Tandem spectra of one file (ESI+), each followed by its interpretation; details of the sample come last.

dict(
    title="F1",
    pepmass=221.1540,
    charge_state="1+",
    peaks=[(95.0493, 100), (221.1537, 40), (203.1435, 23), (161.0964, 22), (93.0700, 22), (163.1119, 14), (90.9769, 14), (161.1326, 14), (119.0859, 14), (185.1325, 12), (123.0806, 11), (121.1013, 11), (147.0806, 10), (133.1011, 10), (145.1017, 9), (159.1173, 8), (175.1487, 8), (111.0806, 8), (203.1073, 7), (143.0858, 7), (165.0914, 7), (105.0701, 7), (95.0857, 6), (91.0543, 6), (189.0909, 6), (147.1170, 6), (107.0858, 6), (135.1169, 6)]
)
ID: The ion is C14H21O2+. (p = 1.00). RT 541 s.
Peak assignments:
  221.1537 precursor
  203.1435 C14H19O+ (H2O lost)
  185.1325 C14H17+ (2 H2O lost)
  175.1487 C13H19+ (CH2O2 lost)
  165.0914 C10H13O2+ (C4H8 lost)
  163.1119 C11H15O+ (C3H6O lost)
  161.1326 C12H17+ (C2H4O2 lost)
  161.0964 C11H13O+ (C3H8O lost)
  159.1173 C12H15+ (C2H6O2 lost)
  147.1170 C11H15+ (C3H6O2 lost)
  147.0806 C10H11O+ (C4H10O lost)
  145.1017 C11H13+ (C3H8O2 lost)
  143.0858 C11H11+ (C3H10O2 lost)
  135.1169 C10H15+ (C4H6O2 lost)
  133.1011 C10H13+ (C4H8O2 lost)
  123.0806 C8H11O+ (C6H10O lost)
  121.1013 C9H13+
  119.0859 C9H11+
  111.0806 C7H11O+
  107.0858 C8H11+
  105.0701 C8H9+
  95.0857 C7H11+
  95.0493 C6H7O+
  93.0700 C7H9+
  91.0543 C7H7+

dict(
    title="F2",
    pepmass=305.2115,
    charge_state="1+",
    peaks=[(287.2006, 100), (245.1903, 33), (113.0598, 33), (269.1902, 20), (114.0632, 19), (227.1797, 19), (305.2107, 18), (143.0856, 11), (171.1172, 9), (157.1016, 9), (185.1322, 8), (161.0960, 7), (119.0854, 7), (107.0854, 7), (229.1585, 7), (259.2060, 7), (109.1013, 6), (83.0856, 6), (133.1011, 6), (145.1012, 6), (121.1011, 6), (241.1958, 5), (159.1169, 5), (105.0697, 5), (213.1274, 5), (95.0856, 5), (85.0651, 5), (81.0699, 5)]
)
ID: C19H29O3+; most likely C19H28O3 as [M+H]+. No structure assigned. (p = 0.76). RT 542 s.
Peak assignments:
  305.2107 precursor
  287.2006 C19H27O2+ (H2O lost)
  269.1902 C19H25O+ (2 H2O lost)
  259.2060 C18H27O+ (CH2O2 lost)
  245.1903 C17H25O+ (C2H4O2 lost)
  241.1958 C18H25+ (CH2O2 + H2O lost)
  229.1585 C16H21O+ (C3H8O2 lost)
  227.1797 C17H23+ (C2H6O3 lost)
  185.1322 C14H17+
  171.1172 C13H15+
  161.0960 C11H13O+
  159.1169 C12H15+
  157.1016 C12H13+
  145.1012 C11H13+
  143.0856 C11H11+
  133.1011 C10H13+
  121.1011 C9H13+
  119.0854 C9H11+
  113.0598 C6H9O2+
  109.1013 C8H13+
  107.0854 C8H11+
  105.0697 C8H9+
  95.0856 C7H11+
  85.0651 C5H9O+
  83.0856 C6H11+
  81.0699 C6H9+

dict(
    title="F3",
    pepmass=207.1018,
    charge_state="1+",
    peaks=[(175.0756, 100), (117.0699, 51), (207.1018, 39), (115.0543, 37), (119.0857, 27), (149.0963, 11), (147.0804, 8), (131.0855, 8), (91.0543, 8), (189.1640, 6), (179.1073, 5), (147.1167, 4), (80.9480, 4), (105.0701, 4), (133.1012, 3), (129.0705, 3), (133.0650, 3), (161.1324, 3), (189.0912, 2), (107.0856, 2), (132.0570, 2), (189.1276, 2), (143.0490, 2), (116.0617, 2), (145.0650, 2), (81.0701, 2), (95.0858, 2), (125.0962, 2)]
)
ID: The ion is C12H15O3+. (p = 1.00). RT 543 s.
Peak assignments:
  207.1018 precursor
  179.1073 C11H15O2+ (CO lost)
  175.0756 C11H11O2+ (CH4O lost)
  149.0963 C10H13O+ (C2H2O2 lost)
  147.0804 C10H11O+ (C2H4O2 lost)
  131.0855 C10H11+ (C2H4O3 lost)
  119.0857 C9H11+ (C3H4O3 lost)
  117.0699 C9H9+ (C3H6O3 lost)
  115.0543 C9H7+ (C3H8O3 lost)
  91.0543 C7H7+

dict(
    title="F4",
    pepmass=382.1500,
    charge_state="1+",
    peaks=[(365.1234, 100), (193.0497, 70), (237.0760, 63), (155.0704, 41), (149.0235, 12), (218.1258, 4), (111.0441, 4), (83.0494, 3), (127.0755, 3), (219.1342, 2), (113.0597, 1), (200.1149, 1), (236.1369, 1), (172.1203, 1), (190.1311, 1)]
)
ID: C18H24NO8+; most likely C18H20O8 as [M+NH4]+. No structure assigned. Class: Carboxylic acids and derivatives. (p = 0.94). RT 545 s.
Peak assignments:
  365.1234 C18H21O8+ (NH3 lost)
  237.0760 C12H13O5+
  193.0497 C10H9O4+
  155.0704 C8H11O3+
  149.0235 C8H5O3+
Ranked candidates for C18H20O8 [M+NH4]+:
  O=C1CCCCC(=O)OCCOC(=O)c2cccc(c2)C(=O)OCCO1: 15%
  O=C1CCCCC(=O)OCCOC(=O)c2ccccc2C(=O)OCCO1 (in silico): 5%
  O=C1CCCCC(=O)OCCOC(=O)c2ccc(cc2)C(=O)OCCO1 (in silico): 3%
  none of these: 77%

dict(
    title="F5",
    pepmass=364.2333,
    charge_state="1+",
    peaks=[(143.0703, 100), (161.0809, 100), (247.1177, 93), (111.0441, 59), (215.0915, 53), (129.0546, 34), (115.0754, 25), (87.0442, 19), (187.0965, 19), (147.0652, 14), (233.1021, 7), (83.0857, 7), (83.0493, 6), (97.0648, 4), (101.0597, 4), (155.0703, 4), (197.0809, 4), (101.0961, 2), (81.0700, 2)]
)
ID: C17H34NO7+; most likely C17H30O7 as [M+NH4]+. No structure assigned. Class: Fatty Acyls. (p = 0.98). RT 546 s.
Peak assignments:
  247.1177 C11H19O6+
  233.1021 C10H17O6+
  187.0965 C9H15O4+
  161.0809 C7H13O4+
  155.0703 C8H11O3+
  147.0652 C6H11O4+
  143.0703 C7H11O3+
  129.0546 C6H9O3+
  115.0754 C6H11O2+
  111.0441 C6H7O2+
  101.0597 C5H9O2+
  97.0648 C6H9O+
  87.0442 C4H7O2+
  83.0857 C6H11+
  83.0493 C5H7O+

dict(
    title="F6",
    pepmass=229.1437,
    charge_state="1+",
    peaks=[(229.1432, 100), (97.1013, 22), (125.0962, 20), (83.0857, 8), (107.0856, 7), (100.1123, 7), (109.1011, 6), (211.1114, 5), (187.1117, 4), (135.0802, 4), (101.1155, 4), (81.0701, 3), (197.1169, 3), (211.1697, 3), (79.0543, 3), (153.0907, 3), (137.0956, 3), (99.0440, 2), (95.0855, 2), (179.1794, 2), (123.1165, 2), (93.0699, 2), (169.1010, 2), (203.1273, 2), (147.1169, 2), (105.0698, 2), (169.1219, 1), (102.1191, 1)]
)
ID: The ion is C12H21O4+. (p = 1.00). RT 546 s.
Peak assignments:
  229.1432 precursor
  203.1273 C10H19O4+ (C2H2 lost)
  197.1169 C11H17O3+ (CH4O lost)
  169.1219 C10H17O2+ (C2H4O2 lost)
  153.0907 C9H13O2+ (C3H8O2 lost)
  147.1169 C11H15+ (CH6O4 lost)
  137.0956 C9H13O+ (C3H8O3 lost)
  135.0802 C9H11O+ (C3H10O3 lost)
  125.0962 C8H13O+
  123.1165 C9H15+
  109.1011 C8H13+
  107.0856 C8H11+
  105.0698 C8H9+
  99.0440 C5H7O2+
  97.1013 C7H13+
  95.0855 C7H11+
  93.0699 C7H9+
  83.0857 C6H11+
  81.0701 C6H9+
  79.0543 C6H7+

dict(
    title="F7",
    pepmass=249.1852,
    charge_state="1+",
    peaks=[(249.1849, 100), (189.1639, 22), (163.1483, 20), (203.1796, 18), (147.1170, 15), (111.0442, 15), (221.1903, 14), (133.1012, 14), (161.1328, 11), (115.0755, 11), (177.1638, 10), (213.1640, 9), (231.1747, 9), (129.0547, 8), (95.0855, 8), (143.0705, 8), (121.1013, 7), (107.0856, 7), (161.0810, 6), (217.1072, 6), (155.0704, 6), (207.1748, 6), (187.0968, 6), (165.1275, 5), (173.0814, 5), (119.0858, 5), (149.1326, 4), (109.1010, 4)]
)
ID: The ion is C16H25O2+. (p = 1.00). RT 547 s.
Peak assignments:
  249.1849 precursor
  231.1747 C16H23O+ (H2O lost)
  221.1903 C15H25O+ (CO lost)
  213.1640 C16H21+ (2 H2O lost)
  207.1748 C14H23O+ (C2H2O lost)
  203.1796 C15H23+ (CH2O2 lost)
  189.1639 C14H21+ (C2H4O2 lost)
  177.1638 C13H21+ (C3H4O2 lost)
  165.1275 C11H17O+ (C5H8O lost)
  163.1483 C12H19+ (C4H6O2 lost)
  161.1328 C12H17+ (C4H8O2 lost)
  149.1326 C11H17+
  147.1170 C11H15+
  133.1012 C10H13+
  121.1013 C9H13+
  119.0858 C9H11+
  115.0755 C6H11O2+
  111.0442 C6H7O2+
  109.1010 C8H13+
  107.0856 C8H11+
  95.0855 C7H11+

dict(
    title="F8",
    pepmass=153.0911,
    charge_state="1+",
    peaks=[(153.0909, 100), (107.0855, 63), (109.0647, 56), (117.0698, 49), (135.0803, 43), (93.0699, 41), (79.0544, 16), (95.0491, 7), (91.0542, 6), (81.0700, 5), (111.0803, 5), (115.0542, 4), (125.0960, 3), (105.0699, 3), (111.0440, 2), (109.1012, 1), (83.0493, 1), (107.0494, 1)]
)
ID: The ion is C9H13O2+. (p = 1.00). RT 548 s.
Peak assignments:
  153.0909 precursor
  135.0803 C9H11O+ (H2O lost)
  125.0960 C8H13O+ (CO lost)
  117.0698 C9H9+ (2 H2O lost)
  111.0803 C7H11O+ (C2H2O lost)
  109.0647 C7H9O+ (C2H4O lost)
  107.0855 C8H11+ (CH2O2 lost)
  105.0699 C8H9+ (CH4O2 lost)
  95.0491 C6H7O+ (C3H6O lost)
  93.0699 C7H9+ (C2H4O2 lost)
  91.0542 C7H7+ (C2H6O2 lost)
  81.0700 C6H9+ (C3H4O2 lost)
  79.0544 C6H7+ (C3H6O2 lost)

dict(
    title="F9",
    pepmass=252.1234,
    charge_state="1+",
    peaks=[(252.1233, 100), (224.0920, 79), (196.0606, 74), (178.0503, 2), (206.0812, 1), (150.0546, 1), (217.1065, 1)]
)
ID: The ion is C13H18NO4+. Class: Pyridines and derivatives. (p = 1.00). RT 548 s.
Peak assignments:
  252.1233 precursor
  224.0920 C11H14NO4+ (C2H4 lost)
  196.0606 C9H10NO4+ (C4H8 lost)

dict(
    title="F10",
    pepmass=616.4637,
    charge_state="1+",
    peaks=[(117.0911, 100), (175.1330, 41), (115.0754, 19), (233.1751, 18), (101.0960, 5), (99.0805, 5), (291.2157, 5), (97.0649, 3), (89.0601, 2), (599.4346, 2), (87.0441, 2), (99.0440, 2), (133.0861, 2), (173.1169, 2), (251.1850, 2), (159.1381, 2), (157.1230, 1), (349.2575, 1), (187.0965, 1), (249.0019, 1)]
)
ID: PPG (10), CC(O)COC(C)COC(C)COC(C)COC(C)COC(C)COC(C)COC(C)COC(C)COC(C)CO or a close isomer (C30H62O11, [M+NH4]+). Class: Organooxygen compounds. (p = 0.95). RT 550 s.
Peak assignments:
  291.2157 C15H31O5+
  233.1751 C12H25O4+
  175.1330 C9H19O3+
  117.0911 C6H13O2+
  115.0754 C6H11O2+
  101.0960 C6H13O+
  99.0805 C6H11O+
Ranked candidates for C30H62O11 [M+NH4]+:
  PPG (10), CC(O)COC(C)COC(C)COC(C)COC(C)COC(C)COC(C)COC(C)COC(C)COC(C)CO: 48%
  CC(O)COC(C)COC(C)COC(C)COC(C)COCC(C)OCC(C)OCC(C)OCC(C)OCC(C)O: 10%
  none of these: 42%

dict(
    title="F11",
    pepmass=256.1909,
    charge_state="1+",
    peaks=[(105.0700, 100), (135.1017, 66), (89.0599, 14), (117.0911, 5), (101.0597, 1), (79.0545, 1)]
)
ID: C14H26NO3+; most likely C14H22O3 as [M+NH4]+. No structure assigned. Class: Benzene and substituted derivatives. (p = 0.93). RT 551 s.
Peak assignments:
  135.1017 C6H15O3+
  117.0911 C6H13O2+
  105.0700 C8H9+
Ranked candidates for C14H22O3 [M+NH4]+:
  CCOCCOCCOC(C)c1ccccc1 (in silico): 15%
  none of these: 85%

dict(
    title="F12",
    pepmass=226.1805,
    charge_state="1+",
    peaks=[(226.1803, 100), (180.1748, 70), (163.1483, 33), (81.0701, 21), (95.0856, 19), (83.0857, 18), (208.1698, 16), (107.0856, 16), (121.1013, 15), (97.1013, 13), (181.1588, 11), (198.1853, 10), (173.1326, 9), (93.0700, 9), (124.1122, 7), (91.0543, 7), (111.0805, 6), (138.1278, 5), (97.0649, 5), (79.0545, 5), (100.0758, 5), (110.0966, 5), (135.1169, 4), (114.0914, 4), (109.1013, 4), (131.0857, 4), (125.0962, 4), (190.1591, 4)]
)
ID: Level 3: related to the [M+H-H2O]+ ion of Brassylic acid, O=C(O)CCCCCCCCCCCC(=O)O, with +HN -O (-0.9840 Da). That gives C13H24NO2+. Probably O replaced by NH (such as acid to amide); the site is not known. The formula is firmer than the structure. RT 552 s.
Peak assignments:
  226.1803 precursor
  208.1698 C13H22NO+ (H2O lost)
  190.1591 C13H20N+ (2 H2O lost)
  181.1588 C12H21O+ (CH3NO lost)
  180.1748 C12H22N+ (CH2O2 lost)
  173.1326 C13H17+ (2 H2O + NH3 lost)
  163.1483 C12H19+ (CH5NO2 lost)
  138.1278 C9H16N+ (C4H8O2 lost)
  135.1169 C10H15+ (C3H9NO2 lost)
  131.0857 C10H11+ (C3H13NO2 lost)
  125.0962 C8H13O+
  124.1122 C8H14N+
  121.1013 C9H13+
  114.0914 C6H12NO+
  111.0805 C7H11O+
  110.0966 C7H12N+
  109.1013 C8H13+
  107.0856 C8H11+
  100.0758 C5H10NO+
  97.1013 C7H13+
  97.0649 C6H9O+
  95.0856 C7H11+
  93.0700 C7H9+
  91.0543 C7H7+
  83.0857 C6H11+
  81.0701 C6H9+
  79.0545 C6H7+

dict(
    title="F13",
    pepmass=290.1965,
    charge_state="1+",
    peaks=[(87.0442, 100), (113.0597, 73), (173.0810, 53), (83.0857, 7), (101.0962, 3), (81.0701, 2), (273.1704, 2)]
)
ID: The ion is C14H28NO5+. (p = 0.98). RT 553 s.
Peak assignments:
  173.0810 C8H13O4+
  113.0597 C6H9O2+
  87.0442 C4H7O2+
  83.0857 C6H11+

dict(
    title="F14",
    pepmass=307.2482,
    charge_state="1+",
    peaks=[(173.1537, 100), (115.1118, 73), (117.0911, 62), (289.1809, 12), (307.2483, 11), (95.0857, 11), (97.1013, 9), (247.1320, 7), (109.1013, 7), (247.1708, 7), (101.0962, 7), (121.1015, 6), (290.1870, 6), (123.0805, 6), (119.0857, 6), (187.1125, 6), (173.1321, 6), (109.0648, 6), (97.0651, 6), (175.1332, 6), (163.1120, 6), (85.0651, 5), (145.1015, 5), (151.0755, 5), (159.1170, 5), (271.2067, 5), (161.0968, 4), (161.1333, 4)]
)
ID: C16H35O5+; most likely C16H34O5 as [M+H]+. No structure assigned. Class: Organooxygen compounds. (p = 0.97). RT 553 s.
Peak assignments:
  307.2483 precursor
  175.1332 C9H19O3+
  173.1537 C10H21O2+
  163.1120 C11H15O+
  161.1333 C12H17+
  159.1170 C12H15+
  145.1015 C11H13+
  123.0805 C8H11O+
  121.1015 C9H13+
  119.0857 C9H11+
  117.0911 C6H13O2+
  115.1118 C7H15O+
  109.1013 C8H13+
  109.0648 C7H9O+
  101.0962 C6H13O+
  97.1013 C7H13+
  97.0651 C6H9O+
  95.0857 C7H11+
  85.0651 C5H9O+

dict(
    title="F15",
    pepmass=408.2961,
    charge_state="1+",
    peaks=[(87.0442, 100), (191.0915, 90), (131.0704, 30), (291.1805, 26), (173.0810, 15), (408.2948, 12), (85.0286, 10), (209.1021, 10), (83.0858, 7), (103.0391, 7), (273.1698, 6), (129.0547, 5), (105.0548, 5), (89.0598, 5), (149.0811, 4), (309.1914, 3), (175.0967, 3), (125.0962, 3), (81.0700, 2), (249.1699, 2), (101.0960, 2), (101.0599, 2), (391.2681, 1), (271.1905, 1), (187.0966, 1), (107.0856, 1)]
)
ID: C20H42NO7+; most likely C20H38O7 as [M+NH4]+. No structure assigned. (p = 0.95). RT 554 s.
Peak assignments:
  408.2948 precursor
  291.1805 C14H27O6+
  209.1021 C8H17O6+
  191.0915 C8H15O5+
  173.0810 C8H13O4+
  131.0704 C6H11O3+
  129.0547 C6H9O3+
  105.0548 C4H9O3+
  103.0391 C4H7O3+
  89.0598 C4H9O2+
  87.0442 C4H7O2+
  85.0286 C4H5O2+
  83.0858 C6H11+

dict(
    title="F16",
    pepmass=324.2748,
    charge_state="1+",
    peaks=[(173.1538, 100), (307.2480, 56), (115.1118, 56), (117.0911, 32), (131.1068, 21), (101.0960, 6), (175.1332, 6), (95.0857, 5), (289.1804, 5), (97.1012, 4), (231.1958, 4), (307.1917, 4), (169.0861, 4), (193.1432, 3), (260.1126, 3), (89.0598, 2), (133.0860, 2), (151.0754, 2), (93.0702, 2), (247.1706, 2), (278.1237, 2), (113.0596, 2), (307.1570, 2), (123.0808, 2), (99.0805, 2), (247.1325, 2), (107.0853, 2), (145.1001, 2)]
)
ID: C16H38NO5+; most likely C16H34O5 as [M+NH4]+. No structure assigned. Class: Organooxygen compounds. (p = 0.97). RT 554 s.
Peak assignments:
  307.2480 C16H35O5+ (NH3 lost)
  231.1958 C13H27O3+ (C3H11NO2 lost)
  175.1332 C9H19O3+
  173.1538 C10H21O2+
  131.1068 C7H15O2+
  117.0911 C6H13O2+
  115.1118 C7H15O+
  101.0960 C6H13O+
  97.1012 C7H13+
  95.0857 C7H11+
Ranked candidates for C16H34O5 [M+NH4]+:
  CCCCOCC(C)OCC(C)OCC(C)OCC(C)O: 45%
  3-[3-[3-(3-butoxypropoxy)propoxy]propoxy]propan-1-ol, CCCCOCCCOCCCOCCCOCCCO: 16%
  2-[2-[2-(2-butoxypropoxy)propoxy]propoxy]propan-1-ol, CCCCOC(C)COC(C)COC(C)COC(C)CO: 4%
  none of these: 35%

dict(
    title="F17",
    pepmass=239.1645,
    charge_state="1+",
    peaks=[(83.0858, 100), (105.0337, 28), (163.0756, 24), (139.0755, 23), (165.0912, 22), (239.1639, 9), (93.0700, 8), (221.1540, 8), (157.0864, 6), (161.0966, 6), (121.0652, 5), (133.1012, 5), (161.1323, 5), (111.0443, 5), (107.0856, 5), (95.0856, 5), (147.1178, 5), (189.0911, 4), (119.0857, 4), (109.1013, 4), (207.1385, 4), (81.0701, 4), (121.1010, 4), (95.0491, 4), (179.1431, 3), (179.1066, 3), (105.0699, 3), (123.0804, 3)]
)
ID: The ion is C14H23O3+. (p = 0.98). RT 556 s.
Peak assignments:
  239.1639 precursor
  221.1540 C14H21O2+ (H2O lost)
  165.0912 C10H13O2+ (C4H10O lost)
  161.1323 C12H17+ (C2H6O3 lost)
  161.0966 C11H13O+ (C3H10O2 lost)
  157.0864 C8H13O3+ (C6H10 lost)
  147.1178 C11H15+ (C3H8O3 lost)
  139.0755 C8H11O2+
  133.1012 C10H13+
  121.0652 C8H9O+
  119.0857 C9H11+
  111.0443 C6H7O2+
  109.1013 C8H13+
  107.0856 C8H11+
  105.0337 C7H5O+
  95.0856 C7H11+
  93.0700 C7H9+
  83.0858 C6H11+

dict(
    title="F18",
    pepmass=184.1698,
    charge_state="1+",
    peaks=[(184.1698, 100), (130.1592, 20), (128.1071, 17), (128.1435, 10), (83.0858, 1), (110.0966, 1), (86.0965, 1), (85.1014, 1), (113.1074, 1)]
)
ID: C11H22NO+; most likely C11H21NO as [M+H]+. No structure assigned. (p = 0.98). RT 557 s.
Peak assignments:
  184.1698 precursor
  130.1592 C8H20N+ (C3H2O lost)
  128.1435 C8H18N+ (C3H4O lost)
  128.1071 C7H14NO+ (C4H8 lost)
Ranked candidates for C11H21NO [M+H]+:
  N,N-dibutylprop-2-enamide, C=CC(=O)N(CCCC)CCCC: 14%
  none of these: 86%

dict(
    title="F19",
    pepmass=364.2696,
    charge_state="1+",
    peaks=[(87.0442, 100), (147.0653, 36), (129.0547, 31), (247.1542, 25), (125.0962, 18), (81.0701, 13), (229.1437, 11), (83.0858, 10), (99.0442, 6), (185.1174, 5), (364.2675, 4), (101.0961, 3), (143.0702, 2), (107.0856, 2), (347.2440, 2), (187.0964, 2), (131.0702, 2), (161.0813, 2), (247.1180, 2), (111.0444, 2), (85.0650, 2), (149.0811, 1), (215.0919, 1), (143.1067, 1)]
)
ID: C18H38NO6+; most likely C18H34O6 as [M+NH4]+. No structure assigned. (p = 0.91). RT 558 s.
Peak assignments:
  364.2675 precursor
  247.1542 C12H23O5+
  185.1174 C10H17O3+
  147.0653 C6H11O4+
  129.0547 C6H9O3+
  125.0962 C8H13O+
  99.0442 C5H7O2+
  87.0442 C4H7O2+
  83.0858 C6H11+
  81.0701 C6H9+

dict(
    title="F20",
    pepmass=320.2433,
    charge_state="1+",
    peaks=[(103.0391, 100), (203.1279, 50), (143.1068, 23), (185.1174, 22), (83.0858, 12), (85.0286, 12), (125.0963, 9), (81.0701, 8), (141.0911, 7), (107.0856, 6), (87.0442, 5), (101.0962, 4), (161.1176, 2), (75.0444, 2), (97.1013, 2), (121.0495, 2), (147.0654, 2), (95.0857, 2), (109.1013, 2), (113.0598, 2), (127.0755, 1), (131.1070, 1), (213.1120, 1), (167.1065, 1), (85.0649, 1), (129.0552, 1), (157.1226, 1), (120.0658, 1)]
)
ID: C16H34NO5+; most likely C16H30O5 as [M+NH4]+. No structure assigned. (p = 0.92). RT 558 s.
Peak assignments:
  203.1279 C10H19O4+
  143.1068 C8H15O2+
  141.0911 C8H13O2+
  125.0963 C8H13O+
  107.0856 C8H11+
  103.0391 C4H7O3+
  101.0962 C6H13O+
  87.0442 C4H7O2+
  85.0286 C4H5O2+
  83.0858 C6H11+
  81.0701 C6H9+

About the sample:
Source given for the study: environmental samples
Instrument: Q Exactive
Material: reef water dissolved organic matter
Setting: coral reef
Dataset: Moorea2021 Diel PearlJam Recharge
